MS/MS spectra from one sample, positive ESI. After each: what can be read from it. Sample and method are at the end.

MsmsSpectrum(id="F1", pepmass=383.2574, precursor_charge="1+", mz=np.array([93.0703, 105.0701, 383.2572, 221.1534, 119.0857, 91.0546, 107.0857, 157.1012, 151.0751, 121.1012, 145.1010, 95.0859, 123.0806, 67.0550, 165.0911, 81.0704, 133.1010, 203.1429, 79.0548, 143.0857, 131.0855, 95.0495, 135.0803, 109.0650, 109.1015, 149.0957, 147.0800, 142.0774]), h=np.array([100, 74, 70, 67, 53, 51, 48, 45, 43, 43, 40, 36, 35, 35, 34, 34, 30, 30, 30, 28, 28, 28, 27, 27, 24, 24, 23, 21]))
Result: Likely formula C25H34O3 ([M+H]+, ion C25H35O3+). Confidence 0.74. CE 27.5.
Peak assignments: 383.2572 C25H35O3+ precursor; 221.1534 C14H21O2+ (loss of C11H14O); 203.1429 C14H19O+ (loss of C11H16O2); 165.0911 C10H13O2+; 157.1012 C12H13+; 151.0751 C9H11O2+; 149.0957 C10H13O+; 147.0800 C10H11O+; 145.1010 C11H13+; 143.0857 C11H11+; 142.0774 C11H10+•; 135.0803 C9H11O+; 133.1010 C10H13+; 131.0855 C10H11+; 123.0806 C8H11O+; 121.1012 C9H13+; 119.0857 C9H11+; 109.1015 C8H13+; 109.0650 C7H9O+; 107.0857 C8H11+; 105.0701 C8H9+; 95.0859 C7H11+; 95.0495 C6H7O+; 93.0703 C7H9+; 91.0546 C7H7+; 81.0704 C6H9+; 79.0548 C6H7+; 67.0550 C5H7+
Structure candidates for C25H34O3 [M+H]+, most likely first: 5,6-epoxy-3-hydroxy-5,6-dihydro-12'-apo-beta-caroten-12'-al, CC(C=O)=CC=CC=C(C)C=CC=C(C)C=CC12OC1(C)CC(O)CC2(C)C: 25%; CC(C=O)=CC=CC=C(C)C=CC=C(C)C=C=C1C(C)(C)CC(O)CC1(C)O: 4%; CC(C=CC=C(C)C=CC1=C(C)C(=O)C(O)CC1(C)C)=CC=CC=C(C)CO (in silico): 3%; not listed: 68%

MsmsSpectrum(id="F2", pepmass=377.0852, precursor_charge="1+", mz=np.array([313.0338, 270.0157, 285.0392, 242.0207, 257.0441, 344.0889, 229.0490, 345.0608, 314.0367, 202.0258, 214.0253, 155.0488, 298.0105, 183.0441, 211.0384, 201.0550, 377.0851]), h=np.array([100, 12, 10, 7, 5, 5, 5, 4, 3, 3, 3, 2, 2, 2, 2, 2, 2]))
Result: Likely formula C18H16O9 ([M+H]+, ion C18H17O9+). Confidence 0.93. CE 27.5.
Peak assignments: 377.0851 C18H17O9+ precursor; 345.0608 C17H13O8+ (loss of CH4O); 313.0338 C16H9O7+ (loss of C2H8O2); 285.0392 C15H9O6+ (loss of C3H8O3); 257.0441 C14H9O5+ (loss of C4H8O4); 229.0490 C13H9O4+ (loss of C5H8O5)

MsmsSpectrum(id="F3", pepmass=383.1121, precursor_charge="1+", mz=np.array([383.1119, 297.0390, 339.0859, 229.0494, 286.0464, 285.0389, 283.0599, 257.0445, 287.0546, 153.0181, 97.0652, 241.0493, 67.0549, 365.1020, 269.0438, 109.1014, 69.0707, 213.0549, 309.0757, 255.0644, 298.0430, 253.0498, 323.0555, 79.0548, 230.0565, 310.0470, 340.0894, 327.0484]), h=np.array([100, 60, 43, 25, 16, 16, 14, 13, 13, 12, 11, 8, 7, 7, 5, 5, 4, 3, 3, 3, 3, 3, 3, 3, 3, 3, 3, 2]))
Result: The ion is C21H19O7+. Confidence 0.99. CE 27.5.
Peak assignments: 383.1119 C21H19O7+ precursor; 365.1020 C21H17O6+ (loss of H2O); 339.0859 C19H15O6+ (loss of C2H4O); 323.0555 C18H11O6+ (loss of C3H8O); 309.0757 C18H13O5+ (loss of C3H6O2); 297.0390 C16H9O6+ (loss of C5H10O); 287.0546 C15H11O6+ (loss of C6H8O); 286.0464 C15H10O6+•; 285.0389 C15H9O6+ (loss of C6H10O); 283.0599 C16H11O5+ (loss of C5H8O2); 269.0438 C15H9O5+ (loss of C6H10O2); 257.0445 C14H9O5+ (loss of C7H10O2); 255.0644 C15H11O4+ (loss of C6H8O3); 253.0498 C15H9O4+ (loss of C6H10O3); 241.0493 C14H9O4+ (loss of C7H10O3); 229.0494 C13H9O4+ (loss of C8H10O3); 213.0549 C13H9O3+ (loss of C8H10O4); 153.0181 C7H5O4+; 97.0652 C6H9O+; 79.0548 C6H7+; 69.0707 C5H9+; 67.0549 C5H7+

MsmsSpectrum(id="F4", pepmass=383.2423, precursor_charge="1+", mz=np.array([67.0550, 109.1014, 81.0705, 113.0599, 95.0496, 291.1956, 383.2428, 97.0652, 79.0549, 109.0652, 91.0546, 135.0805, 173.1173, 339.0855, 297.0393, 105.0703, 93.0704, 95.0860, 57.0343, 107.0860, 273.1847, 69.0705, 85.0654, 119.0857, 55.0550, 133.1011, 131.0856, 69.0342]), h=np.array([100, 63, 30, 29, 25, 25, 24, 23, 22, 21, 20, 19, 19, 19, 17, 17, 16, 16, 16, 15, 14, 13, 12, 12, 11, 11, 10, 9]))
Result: The ion is C21H35O6+. Confidence 0.99. CE 27.5.
Peak assignments: 383.2428 C21H35O6+ precursor; 291.1956 C18H27O3+ (loss of C3H8O3); 273.1847 C18H25O2+ (loss of C3H10O4); 173.1173 C9H17O3+; 135.0805 C9H11O+; 133.1011 C10H13+; 131.0856 C10H11+; 119.0857 C9H11+; 113.0599 C6H9O2+; 109.1014 C8H13+; 109.0652 C7H9O+; 107.0860 C8H11+; 105.0703 C8H9+; 97.0652 C6H9O+; 95.0860 C7H11+; 95.0496 C6H7O+; 93.0704 C7H9+; 91.0546 C7H7+; 85.0654 C5H9O+; 81.0705 C6H9+; 79.0549 C6H7+; 69.0705 C5H9+; 69.0342 C4H5O+; 67.0550 C5H7+; 57.0343 C3H5O+; 55.0550 C4H7+

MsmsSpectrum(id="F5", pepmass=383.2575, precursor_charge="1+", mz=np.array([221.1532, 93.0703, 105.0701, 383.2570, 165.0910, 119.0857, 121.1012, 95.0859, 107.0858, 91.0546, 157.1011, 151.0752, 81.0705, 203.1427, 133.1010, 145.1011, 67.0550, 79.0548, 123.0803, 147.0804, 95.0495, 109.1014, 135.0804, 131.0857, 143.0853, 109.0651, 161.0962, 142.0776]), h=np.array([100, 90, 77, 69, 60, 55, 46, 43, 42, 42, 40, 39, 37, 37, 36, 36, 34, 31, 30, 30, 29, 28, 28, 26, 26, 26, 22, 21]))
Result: Likely formula C25H34O3 ([M+H]+, ion C25H35O3+). Class: Prenol lipids. Confidence 0.74. CE 27.5.
Peak assignments: 383.2570 C25H35O3+ precursor; 221.1532 C14H21O2+ (loss of C11H14O); 203.1427 C14H19O+ (loss of C11H16O2); 165.0910 C10H13O2+; 161.0962 C11H13O+; 157.1011 C12H13+; 151.0752 C9H11O2+; 147.0804 C10H11O+; 145.1011 C11H13+; 143.0853 C11H11+; 142.0776 C11H10+•; 135.0804 C9H11O+; 133.1010 C10H13+; 131.0857 C10H11+; 123.0803 C8H11O+; 121.1012 C9H13+; 119.0857 C9H11+; 109.1014 C8H13+; 109.0651 C7H9O+; 107.0858 C8H11+; 105.0701 C8H9+; 95.0859 C7H11+; 95.0495 C6H7O+; 93.0703 C7H9+; 91.0546 C7H7+; 81.0705 C6H9+; 79.0548 C6H7+; 67.0550 C5H7+
Structure candidates for C25H34O3 [M+H]+, most likely first: 5,6-epoxy-3-hydroxy-5,6-dihydro-12'-apo-beta-caroten-12'-al, CC(C=O)=CC=CC=C(C)C=CC=C(C)C=CC12OC1(C)CC(O)CC2(C)C: 25%; CC(C=O)=CC=CC=C(C)C=CC=C(C)C=C=C1C(C)(C)CC(O)CC1(C)O: 4%; CC(C=CC=C(C)C=CC1=C(C)C(=O)C(O)CC1(C)C)=CC=CC=C(C)CO (in silico): 3%; not listed: 68%

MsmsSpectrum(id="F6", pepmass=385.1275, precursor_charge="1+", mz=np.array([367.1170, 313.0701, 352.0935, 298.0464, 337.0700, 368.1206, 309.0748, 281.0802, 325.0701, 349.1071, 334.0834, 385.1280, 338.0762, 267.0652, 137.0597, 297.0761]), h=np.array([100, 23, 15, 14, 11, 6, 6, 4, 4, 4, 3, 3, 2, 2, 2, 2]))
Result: Likely formula C21H20O7 ([M+H]+, ion C21H21O7+). Class: Isoflavonoids. Confidence 0.98. CE 27.5.
Peak assignments: 385.1280 C21H21O7+ precursor; 367.1170 C21H19O6+ (loss of H2O); 352.0935 C20H16O6+•; 337.0700 C19H13O6+ (loss of C2H8O); 325.0701 C18H13O6+ (loss of C3H8O); 313.0701 C17H13O6+ (loss of C4H8O); 309.0748 C18H13O5+ (loss of C3H8O2); 298.0464 C16H10O6+•; 281.0802 C17H13O4+ (loss of C4H8O3)

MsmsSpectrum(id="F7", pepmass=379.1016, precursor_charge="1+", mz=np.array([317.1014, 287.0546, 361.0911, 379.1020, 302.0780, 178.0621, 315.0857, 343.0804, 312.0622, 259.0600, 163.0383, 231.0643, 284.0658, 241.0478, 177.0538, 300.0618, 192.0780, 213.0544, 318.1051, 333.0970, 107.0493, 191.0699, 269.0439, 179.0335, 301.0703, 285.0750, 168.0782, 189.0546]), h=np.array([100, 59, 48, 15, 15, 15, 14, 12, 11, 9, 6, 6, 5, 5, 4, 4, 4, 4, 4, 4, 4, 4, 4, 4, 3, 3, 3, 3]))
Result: Likely formula C18H18O9 ([M+H]+, ion C18H19O9+). Confidence 0.99. CE 27.5.
Peak assignments: 379.1020 C18H19O9+ precursor; 361.0911 C18H17O8+ (loss of H2O); 343.0804 C18H15O7+ (loss of 2 H2O); 333.0970 C17H17O7+ (loss of CH2O2); 317.1014 C17H17O6+ (loss of CH2O3); 315.0857 C17H15O6+ (loss of CH2O2 + H2O); 312.0622 C17H12O6+•; 302.0780 C16H14O6+•; 287.0546 C15H11O6+ (loss of C3H8O3); 259.0600 C14H11O5+ (loss of C4H8O4); 231.0643 C13H11O4+ (loss of C5H8O5); 213.0544 C13H9O3+ (loss of C5H10O6); 178.0621 C10H10O3+•; 177.0538 C10H9O3+; 163.0383 C9H7O3+

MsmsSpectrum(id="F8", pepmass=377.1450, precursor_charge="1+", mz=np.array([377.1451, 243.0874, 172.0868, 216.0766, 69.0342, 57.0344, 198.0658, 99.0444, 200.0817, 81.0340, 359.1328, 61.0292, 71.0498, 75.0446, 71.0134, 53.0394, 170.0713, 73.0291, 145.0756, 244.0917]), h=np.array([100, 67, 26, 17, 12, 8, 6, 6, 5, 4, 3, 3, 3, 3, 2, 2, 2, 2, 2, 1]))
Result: Neutral formula C17H20N4O6 ([M+H]+); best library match Riboflavin, SMILES Cc1cc2nc3c(=O)[nH]c(=O)nc-3n(CC(O)C(O)C(O)CO)c2cc1C. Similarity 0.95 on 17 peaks. CE 27.5.
Peak assignments: 377.1451 C17H21N4O6+ precursor; 243.0874 C12H11N4O2+ (piece *n1c2nc(=O)[nH]c(=O)c-2nc2cc(C)c(C)cc21); 216.0766 C11H10N3O2+ (loss of C6H11NO4); 200.0817 C11H10N3O+ (loss of C6H11NO5); 198.0658 C11H8N3O+ (loss of C6H13NO5); 172.0868 C10H10N3+; 99.0444 C5H7O2+; 81.0340 C5H5O+; 75.0446 C3H7O2+; 73.0291 C3H5O2+; 71.0498 C4H7O+; 71.0134 C3H3O2+; 69.0342 C4H5O+; 61.0292 C2H5O2+; 57.0344 C3H5O+; 53.0394 C4H5+

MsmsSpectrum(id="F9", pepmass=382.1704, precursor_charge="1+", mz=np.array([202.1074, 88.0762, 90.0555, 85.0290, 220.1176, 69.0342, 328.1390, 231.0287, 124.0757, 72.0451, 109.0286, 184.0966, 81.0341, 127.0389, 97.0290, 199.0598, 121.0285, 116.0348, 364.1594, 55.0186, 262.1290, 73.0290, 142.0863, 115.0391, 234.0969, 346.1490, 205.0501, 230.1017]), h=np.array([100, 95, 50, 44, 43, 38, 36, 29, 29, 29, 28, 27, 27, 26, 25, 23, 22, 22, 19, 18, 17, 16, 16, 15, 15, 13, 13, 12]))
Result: Ion formula probably C15H28NO10+. Confidence 0.85. CE 27.5.
Peak assignments: 364.1594 C15H26NO9+ (loss of H2O); 346.1490 C15H24NO8+ (loss of 2 H2O); 328.1390 C15H22NO7+ (loss of 3 H2O); 262.1290 C11H20NO6+ (loss of C4H8O4); 234.0969 C9H16NO6+ (loss of C6H12O4); 230.1017 C10H16NO5+ (loss of C5H12O5); 220.1176 C9H18NO5+ (loss of C6H10O5); 205.0501 C11H9O4+ (loss of C4H19NO6); 202.1074 C9H16NO4+ (loss of C6H12O6); 199.0598 C9H11O5+ (loss of C6H17NO5); 184.0966 C9H14NO3+ (loss of C6H14O7); 142.0863 C7H12NO2+; 127.0389 C6H7O3+; 124.0757 C7H10NO+; 121.0285 C7H5O2+; 116.0348 C4H6NO3+; 115.0391 C5H7O3+; 109.0286 C6H5O2+; 97.0290 C5H5O2+; 90.0555 C3H8NO2+; 88.0762 C4H10NO+; 85.0290 C4H5O2+; 81.0341 C5H5O+; 73.0290 C3H5O2+; 72.0451 C3H6NO+; 69.0342 C4H5O+; 55.0186 C3H3O+

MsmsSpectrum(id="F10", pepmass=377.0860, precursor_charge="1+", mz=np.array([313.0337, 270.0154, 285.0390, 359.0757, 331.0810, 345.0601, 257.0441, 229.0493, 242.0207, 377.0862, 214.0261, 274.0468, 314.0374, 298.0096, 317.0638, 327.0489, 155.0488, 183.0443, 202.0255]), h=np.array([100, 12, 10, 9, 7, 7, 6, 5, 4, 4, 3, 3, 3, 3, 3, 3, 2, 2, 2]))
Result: The ion is C18H17O9+. Confidence 0.99. CE 27.5.
Peak assignments: 377.0862 C18H17O9+ precursor; 359.0757 C18H15O8+ (loss of H2O); 345.0601 C17H13O8+ (loss of CH4O); 331.0810 C17H15O7+ (loss of CH2O2); 313.0337 C16H9O7+ (loss of C2H8O2); 285.0390 C15H9O6+ (loss of C3H8O3); 257.0441 C14H9O5+ (loss of C4H8O4); 229.0493 C13H9O4+ (loss of C5H8O5)

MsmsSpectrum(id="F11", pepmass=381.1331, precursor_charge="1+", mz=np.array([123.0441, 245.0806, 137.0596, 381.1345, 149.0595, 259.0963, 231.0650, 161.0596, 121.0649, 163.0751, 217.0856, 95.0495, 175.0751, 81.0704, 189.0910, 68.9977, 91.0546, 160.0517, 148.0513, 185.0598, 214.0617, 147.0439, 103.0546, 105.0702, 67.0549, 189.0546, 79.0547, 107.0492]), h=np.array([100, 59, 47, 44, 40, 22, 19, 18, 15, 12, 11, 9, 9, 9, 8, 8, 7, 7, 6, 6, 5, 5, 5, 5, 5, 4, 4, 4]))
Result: Ion formula probably C22H21O6+. Confidence 0.66. CE 27.5.
Peak assignments: 381.1345 C22H21O6+ precursor; 259.0963 C15H15O4+ (loss of C7H6O2); 245.0806 C14H13O4+ (loss of C8H8O2); 231.0650 C13H11O4+ (loss of C9H10O2); 217.0856 C13H13O3+ (loss of C9H8O3); 189.0910 C12H13O2+ (loss of C10H8O4); 189.0546 C11H9O3+ (loss of C11H12O3); 185.0598 C12H9O2+ (loss of C10H12O4); 175.0751 C11H11O2+; 163.0751 C10H11O2+; 161.0596 C10H9O2+; 149.0595 C9H9O2+; 147.0439 C9H7O2+; 137.0596 C8H9O2+; 123.0441 C7H7O2+; 121.0649 C8H9O+; 107.0492 C7H7O+; 105.0702 C8H9+; 103.0546 C8H7+; 95.0495 C6H7O+; 91.0546 C7H7+; 81.0704 C6H9+; 79.0547 C6H7+; 68.9977 C3HO2+; 67.0549 C5H7+

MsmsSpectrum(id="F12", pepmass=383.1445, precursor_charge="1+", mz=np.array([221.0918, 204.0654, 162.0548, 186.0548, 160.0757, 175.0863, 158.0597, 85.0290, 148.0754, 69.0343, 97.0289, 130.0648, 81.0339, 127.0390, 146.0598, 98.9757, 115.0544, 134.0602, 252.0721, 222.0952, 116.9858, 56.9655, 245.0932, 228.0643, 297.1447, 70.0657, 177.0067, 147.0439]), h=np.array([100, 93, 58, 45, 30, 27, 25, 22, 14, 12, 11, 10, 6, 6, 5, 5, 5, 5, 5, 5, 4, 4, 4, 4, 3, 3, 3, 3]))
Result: Likely formula C17H22N2O8 ([M+H]+, ion C17H23N2O8+). Confidence 0.99. CE 27.5.
Peak assignments: 252.0721 C8H14NO8+ (loss of C9H9N); 221.0918 C11H13N2O3+ (loss of C6H10O5); 204.0654 C11H10NO3+ (loss of C6H13NO5); 186.0548 C11H8NO2+ (loss of C6H15NO6); 175.0863 C10H11N2O+; 162.0548 C9H8NO2+; 160.0757 C10H10NO+; 158.0597 C10H8NO+; 148.0754 C9H10NO+; 146.0598 C9H8NO+; 134.0602 C8H8NO+; 130.0648 C9H8N+; 127.0390 C6H7O3+; 115.0544 C9H7+; 97.0289 C5H5O2+; 85.0290 C4H5O2+; 81.0339 C5H5O+; 69.0343 C4H5O+

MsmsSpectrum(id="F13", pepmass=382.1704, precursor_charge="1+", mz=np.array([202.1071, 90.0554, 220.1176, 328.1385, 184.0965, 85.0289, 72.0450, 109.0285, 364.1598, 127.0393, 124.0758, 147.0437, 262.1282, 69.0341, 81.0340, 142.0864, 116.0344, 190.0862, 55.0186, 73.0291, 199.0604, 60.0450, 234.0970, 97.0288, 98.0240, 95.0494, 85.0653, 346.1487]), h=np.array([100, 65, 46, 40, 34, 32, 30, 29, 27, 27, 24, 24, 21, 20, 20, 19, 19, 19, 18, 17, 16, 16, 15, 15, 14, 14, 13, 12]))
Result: The ion is C15H28NO10+. Confidence 0.99. CE 27.5.
Peak assignments: 364.1598 C15H26NO9+ (loss of H2O); 346.1487 C15H24NO8+ (loss of 2 H2O); 328.1385 C15H22NO7+ (loss of 3 H2O); 262.1282 C11H20NO6+ (loss of C4H8O4); 234.0970 C9H16NO6+ (loss of C6H12O4); 220.1176 C9H18NO5+ (loss of C6H10O5); 202.1071 C9H16NO4+ (loss of C6H12O6); 199.0604 C9H11O5+ (loss of C6H17NO5); 190.0862 C11H12NO2+ (loss of C4H16O8); 184.0965 C9H14NO3+ (loss of C6H14O7); 147.0437 C9H7O2+; 142.0864 C7H12NO2+; 127.0393 C6H7O3+; 124.0758 C7H10NO+; 116.0344 C4H6NO3+; 109.0285 C6H5O2+; 98.0240 C4H4NO2+; 97.0288 C5H5O2+; 95.0494 C6H7O+; 90.0554 C3H8NO2+; 85.0653 C5H9O+; 85.0289 C4H5O2+; 81.0340 C5H5O+; 73.0291 C3H5O2+; 72.0450 C3H6NO+; 69.0341 C4H5O+; 60.0450 C2H6NO+; 55.0186 C3H3O+

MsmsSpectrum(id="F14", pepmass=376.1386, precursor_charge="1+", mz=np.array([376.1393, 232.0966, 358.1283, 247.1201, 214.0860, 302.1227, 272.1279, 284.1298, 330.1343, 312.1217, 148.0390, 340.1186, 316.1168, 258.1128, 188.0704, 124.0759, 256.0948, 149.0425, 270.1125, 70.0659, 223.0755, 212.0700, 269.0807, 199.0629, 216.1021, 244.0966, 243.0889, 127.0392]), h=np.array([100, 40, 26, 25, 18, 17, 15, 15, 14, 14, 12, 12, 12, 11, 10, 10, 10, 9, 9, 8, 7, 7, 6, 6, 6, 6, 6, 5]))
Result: Likely formula C19H21NO7 ([M+H]+, ion C19H22NO7+). Confidence 0.83. CE 27.5.
Peak assignments: 376.1393 C19H22NO7+ precursor; 358.1283 C19H20NO6+ (loss of H2O); 340.1186 C19H18NO5+ (loss of 2 H2O); 330.1343 C18H20NO5+ (loss of CH2O2); 316.1168 C17H18NO5+ (loss of C2H4O2); 272.1279 C16H18NO3+ (loss of C3H4O4); 270.1125 C16H16NO3+ (loss of C3H6O4); 269.0807 C16H13O4+ (loss of C3H9NO3); 258.1128 C15H16NO3+ (loss of C4H6O4); 256.0948 C12H16O6+•; 247.1201 C14H17NO3+•; 244.0966 C14H14NO3+ (loss of C5H8O4); 243.0889 C14H13NO3+•; 232.0966 C13H14NO3+ (loss of C6H8O4); 223.0755 C15H11O2+ (loss of C4H11NO5); 216.1021 C13H14NO2+ (loss of C6H8O5); 214.0860 C13H12NO2+ (loss of C6H10O5); 212.0700 C13H10NO2+ (loss of C6H12O5); 199.0629 C12H9NO2+•; 188.0704 C11H10NO2+ (loss of C8H12O5); 148.0390 C8H6NO2+; 127.0392 C6H7O3+; 124.0759 C7H10NO+; 70.0659 C4H8N+

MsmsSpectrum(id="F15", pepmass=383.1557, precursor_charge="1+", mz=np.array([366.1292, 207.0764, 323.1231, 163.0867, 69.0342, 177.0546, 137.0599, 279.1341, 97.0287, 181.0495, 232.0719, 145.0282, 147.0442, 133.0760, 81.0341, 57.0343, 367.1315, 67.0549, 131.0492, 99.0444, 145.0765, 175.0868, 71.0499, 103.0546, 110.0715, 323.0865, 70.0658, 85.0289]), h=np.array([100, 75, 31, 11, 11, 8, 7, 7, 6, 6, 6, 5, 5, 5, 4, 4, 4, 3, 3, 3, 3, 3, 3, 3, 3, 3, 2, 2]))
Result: The ion is C16H23N4O7+. Confidence 0.97. CE 27.5.
Peak assignments: 366.1292 C16H20N3O7+ (loss of NH3); 323.1231 C15H19N2O6+ (loss of CH4N2O); 279.1341 C14H19N2O4+ (loss of C2H4N2O3); 232.0719 C11H10N3O3+ (loss of C5H13NO4); 207.0764 C10H11N2O3+ (loss of C6H12N2O4); 181.0495 C9H9O4+; 177.0546 C10H9O3+; 163.0867 C9H11N2O+; 147.0442 C9H7O2+; 145.0282 C9H5O2+; 137.0599 C8H9O2+; 133.0760 C8H9N2+; 97.0287 C5H5O2+; 81.0341 C5H5O+; 69.0342 C4H5O+; 57.0343 C3H5O+

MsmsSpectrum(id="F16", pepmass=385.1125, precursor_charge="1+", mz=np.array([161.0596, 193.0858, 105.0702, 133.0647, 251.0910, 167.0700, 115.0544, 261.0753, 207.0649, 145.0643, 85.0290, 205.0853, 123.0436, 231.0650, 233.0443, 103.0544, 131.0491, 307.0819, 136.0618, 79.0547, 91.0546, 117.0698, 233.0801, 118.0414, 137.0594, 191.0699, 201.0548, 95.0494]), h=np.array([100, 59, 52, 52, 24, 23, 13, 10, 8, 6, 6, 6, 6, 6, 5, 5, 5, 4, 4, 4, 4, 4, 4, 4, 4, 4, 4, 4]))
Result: Likely formula C17H20O10 ([M+H]+, ion C17H21O10+). Confidence 0.94. CE 27.5.
Peak assignments: 307.0819 C15H15O7+ (loss of C2H6O3); 261.0753 C14H13O5+ (loss of C3H8O5); 251.0910 C13H15O5+ (loss of C4H6O5); 233.0801 C13H13O4+ (loss of C4H8O6); 233.0443 C12H9O5+ (loss of C5H12O5); 231.0650 C13H11O4+ (loss of C4H10O6); 207.0649 C11H11O4+ (loss of C6H10O6); 205.0853 C12H13O3+ (loss of C5H8O7); 193.0858 C11H13O3+ (loss of C6H8O7); 167.0700 C9H11O3+; 161.0596 C10H9O2+; 145.0643 C10H9O+; 133.0647 C9H9O+; 131.0491 C9H7O+; 123.0436 C7H7O2+; 117.0698 C9H9+; 115.0544 C9H7+; 105.0702 C8H9+; 103.0544 C8H7+; 91.0546 C7H7+; 85.0290 C4H5O2+; 79.0547 C6H7+

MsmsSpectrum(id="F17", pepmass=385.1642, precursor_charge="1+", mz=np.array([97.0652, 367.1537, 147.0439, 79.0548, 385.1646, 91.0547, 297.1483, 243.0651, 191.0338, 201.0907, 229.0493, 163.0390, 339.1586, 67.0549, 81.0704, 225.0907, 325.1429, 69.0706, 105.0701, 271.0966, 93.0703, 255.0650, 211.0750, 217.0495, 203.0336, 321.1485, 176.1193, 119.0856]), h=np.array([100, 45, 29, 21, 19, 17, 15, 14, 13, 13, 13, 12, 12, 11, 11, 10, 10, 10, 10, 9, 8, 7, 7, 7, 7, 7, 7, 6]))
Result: The ion is C22H25O6+. Confidence 1.00. CE 27.5.
Peak assignments: 385.1646 C22H25O6+ precursor; 367.1537 C22H23O5+ (loss of H2O); 339.1586 C21H23O4+ (loss of CH2O2); 325.1429 C20H21O4+ (loss of C2H4O2); 321.1485 C21H21O3+ (loss of CH2O2 + H2O); 297.1483 C19H21O3+ (loss of C3H4O3); 271.0966 C16H15O4+ (loss of C6H10O2); 255.0650 C15H11O4+ (loss of C7H14O2); 243.0651 C14H11O4+ (loss of C8H14O2); 229.0493 C13H9O4+ (loss of C9H16O2); 225.0907 C15H13O2+ (loss of C7H12O4); 217.0495 C12H9O4+ (loss of C10H16O2); 211.0750 C14H11O2+ (loss of C8H14O4); 203.0336 C11H7O4+ (loss of C11H18O2); 201.0907 C13H13O2+ (loss of C9H12O4); 191.0338 C10H7O4+ (loss of C12H18O2); 163.0390 C9H7O3+; 147.0439 C9H7O2+; 119.0856 C9H11+; 105.0701 C8H9+; 97.0652 C6H9O+; 93.0703 C7H9+; 91.0547 C7H7+; 81.0704 C6H9+; 79.0548 C6H7+; 69.0706 C5H9+; 67.0549 C5H7+

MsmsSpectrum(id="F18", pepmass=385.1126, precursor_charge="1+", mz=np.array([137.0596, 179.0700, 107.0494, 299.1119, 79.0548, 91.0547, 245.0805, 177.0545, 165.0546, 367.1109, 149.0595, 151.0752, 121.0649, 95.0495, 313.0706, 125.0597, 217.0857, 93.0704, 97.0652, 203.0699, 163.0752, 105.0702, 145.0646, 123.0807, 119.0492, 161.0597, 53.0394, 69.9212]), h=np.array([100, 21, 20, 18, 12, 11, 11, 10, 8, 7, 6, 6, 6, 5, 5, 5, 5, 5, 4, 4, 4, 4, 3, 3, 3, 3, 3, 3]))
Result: Ion formula probably C17H21O10+. Confidence 0.68. CE 27.5.
Peak assignments: 313.0706 C17H13O6+ (loss of H8O4); 299.1119 C14H19O7+ (loss of C3H2O3); 245.0805 C14H13O4+ (loss of C3H8O6); 217.0857 C13H13O3+ (loss of C4H8O7); 203.0699 C12H11O3+ (loss of C5H10O7); 179.0700 C10H11O3+; 177.0545 C10H9O3+; 165.0546 C9H9O3+; 151.0752 C9H11O2+; 149.0595 C9H9O2+; 137.0596 C8H9O2+; 125.0597 C7H9O2+; 121.0649 C8H9O+; 107.0494 C7H7O+; 97.0652 C6H9O+; 95.0495 C6H7O+; 93.0704 C7H9+; 91.0547 C7H7+; 79.0548 C6H7+

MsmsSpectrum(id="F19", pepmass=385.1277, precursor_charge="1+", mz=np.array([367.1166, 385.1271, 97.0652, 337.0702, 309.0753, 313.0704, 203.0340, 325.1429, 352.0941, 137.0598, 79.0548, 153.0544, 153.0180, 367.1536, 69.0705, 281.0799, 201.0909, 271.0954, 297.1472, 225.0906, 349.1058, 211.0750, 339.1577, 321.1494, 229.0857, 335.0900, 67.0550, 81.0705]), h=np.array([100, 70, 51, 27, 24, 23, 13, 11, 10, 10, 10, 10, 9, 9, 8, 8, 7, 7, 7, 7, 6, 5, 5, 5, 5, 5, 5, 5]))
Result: Likely formula C21H20O7 ([M+H]+, ion C21H21O7+). Confidence 0.84. CE 27.5.
Peak assignments: 385.1271 C21H21O7+ precursor; 367.1166 C21H19O6+ (loss of H2O); 352.0941 C20H16O6+•; 349.1058 C21H17O5+ (loss of 2 H2O); 337.0702 C19H13O6+ (loss of C2H8O); 313.0704 C17H13O6+ (loss of C4H8O); 309.0753 C18H13O5+ (loss of C3H8O2); 281.0799 C17H13O4+ (loss of C4H8O3); 271.0954 C16H15O4+ (loss of C5H6O3); 229.0857 C14H13O3+ (loss of C7H8O4); 225.0906 C15H13O2+ (loss of C6H8O5); 211.0750 C14H11O2+ (loss of C7H10O5); 203.0340 C11H7O4+ (loss of C10H14O3); 201.0909 C13H13O2+ (loss of C8H8O5); 153.0544 C8H9O3+; 153.0180 C7H5O4+; 137.0598 C8H9O2+; 97.0652 C6H9O+; 81.0705 C6H9+; 79.0548 C6H7+; 69.0705 C5H9+; 67.0550 C5H7+

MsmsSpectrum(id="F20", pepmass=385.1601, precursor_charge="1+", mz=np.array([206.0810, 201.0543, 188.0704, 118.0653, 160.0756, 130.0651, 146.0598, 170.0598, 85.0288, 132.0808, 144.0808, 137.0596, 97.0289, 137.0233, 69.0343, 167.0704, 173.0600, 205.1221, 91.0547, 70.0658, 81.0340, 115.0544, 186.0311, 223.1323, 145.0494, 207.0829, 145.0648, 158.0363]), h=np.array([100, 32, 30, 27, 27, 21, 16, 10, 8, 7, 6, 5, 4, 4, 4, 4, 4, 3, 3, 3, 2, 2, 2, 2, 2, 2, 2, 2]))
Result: Likely formula C17H21NO8 ([M+NH4]+, ion C17H25N2O8+). Confidence 0.97. CE 27.5.
Peak assignments: 206.0810 C11H12NO3+ (loss of C6H13NO5); 201.0543 C12H9O3+ (loss of C5H16N2O5); 188.0704 C11H10NO2+ (loss of C6H15NO6); 170.0598 C11H8NO+; 160.0756 C10H10NO+; 146.0598 C9H8NO+; 144.0808 C10H10N+; 137.0596 C8H9O2+; 132.0808 C9H10N+; 130.0651 C9H8N+; 118.0653 C8H8N+; 85.0288 C4H5O2+
Structure candidates for C17H21NO8 [M+NH4]+, most likely first: O=C(O)C(Cc1c[nH]c2ccccc12)OC1OC(CO)C(O)C(O)C1O (in silico): 14%; O=C(OC1OC(CO)C(O)C(O)C1O)C(O)Cc1cc2ccccc2[nH]1: 3%; not listed: 83%
